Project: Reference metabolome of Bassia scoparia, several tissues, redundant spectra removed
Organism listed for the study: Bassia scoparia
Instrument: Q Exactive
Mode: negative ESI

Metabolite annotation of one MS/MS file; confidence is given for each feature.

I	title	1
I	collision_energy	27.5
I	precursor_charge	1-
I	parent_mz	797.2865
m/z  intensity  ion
59.0137  62  C2H3O2-
71.0138  55  C3H3O2-
72.9931  20  C2HO3-
85.0295  52  C4H5O2-
87.0087  16  C3H3O3-
89.0244  33  C3H5O3-
96.9602  18
97.0295  22  C5H5O2-
101.0244  17  C4H5O3-
113.0245  18  C5H5O3-
129.0193  36  C5H5O4-
134.0374  98  C8H6O2-•
161.1334  19  C12H17-
187.1125  16  C13H15O-
193.0504  70  C10H9O4-
205.1230  35  C13H17O2-
209.0664  71  C7H13O7-
249.1126  22
385.1136  53  C17H21O10-
429.1750  16
621.2389  65
797.2850  100  C37H49O19- precursor
END
Likely formula C37H50O19 ([M-H]-, ion C37H49O19-). (p = 0.96)

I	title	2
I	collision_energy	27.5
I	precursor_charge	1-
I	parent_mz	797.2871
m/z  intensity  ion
59.0137  63  C2H3O2-
71.0138  50  C3H3O2-
72.9930  16  C2HO3-
85.0295  49  C4H5O2-
87.0086  19  C3H3O3-
89.0244  36  C3H5O3-
97.0294  18  C5H5O2-
101.0244  18  C4H5O3-
113.0245  20  C5H5O3-
129.0194  31  C5H5O4-
134.0374  93  C8H6O2-•
161.1335  24  C12H17-
191.0561  19  C7H11O6-
193.0505  75  C10H9O4-
205.1230  38  C13H17O2-
209.0665  67  C7H13O7-
249.1132  17  C14H17O4-
385.1138  54  C17H21O10-
429.1736  17
603.2293  17  C27H39O15-
621.2391  56
797.2872  100  C37H49O19- precursor
END
Likely formula C37H50O19 ([M-H]-, ion C37H49O19-). (p = 0.96)

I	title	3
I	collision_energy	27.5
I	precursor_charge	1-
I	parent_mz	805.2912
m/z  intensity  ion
59.0137  14  C2H3O2-
79.9573  6
96.9600  12
122.0373  12  C7H6O2-•
149.0244  17  C8H5O3-
150.0322  88  C8H6O3-•
151.0363  4
164.0478  4
165.0555  100  C9H9O3-
166.0592  4
180.0425  7
195.0661  68  C10H11O4-
327.0870  6  C18H15O6-
339.0867  11
342.1101  8
354.1110  6
357.1338  27
360.0987  9
369.1338  31
535.1982  4  C30H31O9-
583.2175  57
584.2204  11
END
Likely formula C37H46O16 ([M+CH3COO]-, ion C39H49O18-). (p = 0.93)

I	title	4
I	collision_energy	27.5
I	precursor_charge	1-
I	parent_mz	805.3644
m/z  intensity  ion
57.0345  9  C3H5O-
71.0138  14  C3H3O2-
72.9930  71  C2HO3-
75.0087  100  C2H3O3-
85.0295  44  C4H5O2-
99.0087  6  C4H3O3-
113.0244  28  C5H5O3-
115.0038  13  C4H3O4-
116.9829  27  C3HO5-
133.0142  8  C4H5O5-
469.3316  20
583.3620  8
627.3544  7  C36H51O9-
641.3697  14  C37H53O9-
645.3637  65  C36H53O10-
646.3681  13
685.3599  6  C38H53O11-
703.3687  36
704.3696  8
761.3745  56  C40H57O14- (CO2 lost)
762.3766  14
805.3638  34  C41H57O16- precursor
END
Likely formula C41H58O16 ([M-H]-, ion C41H57O16-). Class: Prenol lipids. (p = 0.97).
Possible structures for C41H58O16 [M-H]- (probability): CC1(C(=O)O)CCC2(C)CCC3(C)C(=CC(=O)C4C5(C)CCC(OC6OC(C(=O)O)C7OC(O)(C(=O)O)C(OCC(=O)O)OC7C6O)C(C)(C)C5CCC43C)C2C1 (in silico), p=12%; not listed, p=88%

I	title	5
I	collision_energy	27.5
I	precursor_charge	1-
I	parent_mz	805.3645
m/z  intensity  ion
57.0344  10  C3H5O-
71.0138  14  C3H3O2-
72.9930  78  C2HO3-
75.0087  100  C2H3O3-
85.0294  42  C4H5O2-
99.0088  7  C4H3O3-
113.0244  33  C5H5O3-
115.0037  12  C4H3O4-
116.9829  32  C3HO5-
133.0144  10  C4H5O5-
469.3313  20
583.3622  9
627.3538  7  C36H51O9-
641.3692  17  C37H53O9-
645.3638  70  C36H53O10-
646.3651  17
685.3563  8
703.3690  36  C38H55O12-
704.3704  9
761.3740  62
762.3785  16
805.3633  38  C41H57O16- precursor
END
Likely formula C41H58O16 ([M-H]-, ion C41H57O16-). Class: Prenol lipids. (p = 0.97).
Possible structures for C41H58O16 [M-H]- (probability): CC1(C(=O)O)CCC2(C)CCC3(C)C(=CC(=O)C4C5(C)CCC(OC6OC(C(=O)O)C7OC(O)(C(=O)O)C(OCC(=O)O)OC7C6O)C(C)(C)C5CCC43C)C2C1 (in silico), p=12%; not listed, p=88%

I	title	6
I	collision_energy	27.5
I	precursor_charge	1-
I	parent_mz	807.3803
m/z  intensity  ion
57.0345  3
59.0137  2
70.0317  2
71.0138  3
72.9930  100  C2HO3-
75.0087  76  C2H3O3-
83.0137  1
85.0295  15  C4H5O2-
87.0090  1
95.0139  2
99.0089  3
103.0037  27  C3H3O4-
113.0245  8  C5H5O3-
130.9986  65  C4H3O5-
132.0019  1
157.0142  1
499.3442  3
675.3739  30
676.3780  6
731.3668  1
763.3885  1
807.3801  66  C41H59O16- precursor
END
Composition C41H59O16-; not identified further. Class: Prenol lipids. (p = 0.99)

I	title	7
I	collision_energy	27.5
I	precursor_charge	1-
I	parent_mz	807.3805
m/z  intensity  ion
57.0344  3
59.0137  1
71.0138  3
72.9930  100  C2HO3-
75.0087  77  C2H3O3-
83.0139  1
85.0295  16  C4H5O2-
87.0086  1
95.0138  3
99.0087  3
103.0037  28  C3H3O4-
113.0243  8  C5H5O3-
130.9986  65  C4H3O5-
132.0018  1
499.3435  3
647.3787  1
675.3746  31  C37H55O11-
676.3769  5
763.3900  1
807.3799  64  C41H59O16- precursor
END
Composition C41H59O16-; not identified further. Class: Prenol lipids. (p = 0.99)

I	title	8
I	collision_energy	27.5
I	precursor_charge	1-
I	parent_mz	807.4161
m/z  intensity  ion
57.0345  3  C3H5O-
59.0138  20  C2H3O2-
67.0188  2  C4H3O-
71.0138  18  C3H3O2-
72.9930  7  C2HO3-
75.0087  9  C2H3O3-
83.0138  5  C4H3O2-
85.0295  17  C4H5O2-
89.0244  10  C3H5O3-
95.0138  8  C5H3O2-
99.0087  7  C4H3O3-
111.0087  7  C5H3O3-
113.0244  10  C5H5O3-
139.0036  4
497.3266  2
499.3424  5  C31H47O5-
527.3373  3  C32H47O6-
595.3639  3  C36H51O7-
613.3740  2  C36H53O8-
647.3819  2
763.3849  2
807.4163  100  C42H63O15- precursor
END
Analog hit: Momordin Ic | CC1(C)CCC2(C(=O)O)CCC3(C)C(=CCC4C5(C)CCC(OC6OC(C(=O)O)C(O)C(OC7OCC(O)C(O)C7O)C6O)C(C)(C)C5CCC43C)C2C1 | [M-H]- | delta +43.9898 | +CO2. That gives C42H64O15 ([M-H]-). Likely change: a carboxyl group added.

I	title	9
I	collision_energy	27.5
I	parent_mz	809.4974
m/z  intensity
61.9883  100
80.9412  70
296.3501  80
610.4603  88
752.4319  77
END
No confident match or formula.

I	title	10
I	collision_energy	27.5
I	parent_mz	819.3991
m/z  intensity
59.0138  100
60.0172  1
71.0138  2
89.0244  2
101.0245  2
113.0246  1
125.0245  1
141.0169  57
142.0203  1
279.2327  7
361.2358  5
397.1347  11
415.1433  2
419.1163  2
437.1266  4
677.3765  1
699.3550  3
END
Not annotated.

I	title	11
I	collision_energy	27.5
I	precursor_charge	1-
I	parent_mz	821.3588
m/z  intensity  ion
57.0344  10  C3H5O-
59.0137  10  C2H3O2-
71.0138  21  C3H3O2-
72.9930  75  C2HO3-
75.0087  100  C2H3O3-
85.0294  56  C4H5O2-
96.9600  22
99.0087  12  C4H3O3-
113.0244  36  C5H5O3-
115.0036  14  C4H3O4-
116.9830  38  C3HO5-
485.3264  18
599.3582  14
643.3484  16  C36H51O10-
657.3627  20
661.3584  87
662.3621  16
701.3530  13
719.3632  45
777.3697  76  C40H57O15- (CO2 lost)
778.3725  19
821.3670  45  C41H57O17- precursor
END
Likely formula C41H58O17 ([M-H]-, ion C41H57O17-). Class: Prenol lipids. (p = 0.94)

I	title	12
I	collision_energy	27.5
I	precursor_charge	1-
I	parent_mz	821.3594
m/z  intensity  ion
57.0344  10  C3H5O-
71.0137  18  C3H3O2-
72.9930  90  C2HO3-
75.0087  100  C2H3O3-
85.0295  56  C4H5O2-
99.0089  10  C4H3O3-
113.0244  34  C5H5O3-
115.0038  15  C4H3O4-
116.9829  39  C3HO5-
133.0140  13  C4H5O5-
485.3267  28  C30H45O5-
599.3584  18  C35H51O8-
643.3466  13
657.3624  21
661.3586  98  C36H53O11-
662.3638  20
701.3525  12
719.3630  45
720.3653  10
777.3694  84  C40H57O15- (CO2 lost)
778.3718  19
821.3596  57  C41H57O17- precursor
END
Likely formula C41H58O17 ([M-H]-, ion C41H57O17-). Class: Prenol lipids. (p = 0.98).
Possible structures for C41H58O17 [M-H]- (probability): CC1(C(=O)O)CCC2(C(=O)O)CCC3(C)C(=CCC4C5(C)CCC(OC6OC(C(=O)O)C7OC(O)(C(=O)O)C(OCC(=O)O)OC7C6O)C(C)(C)C5CCC43C)C2C1 (in silico), p=11%; not listed, p=89%
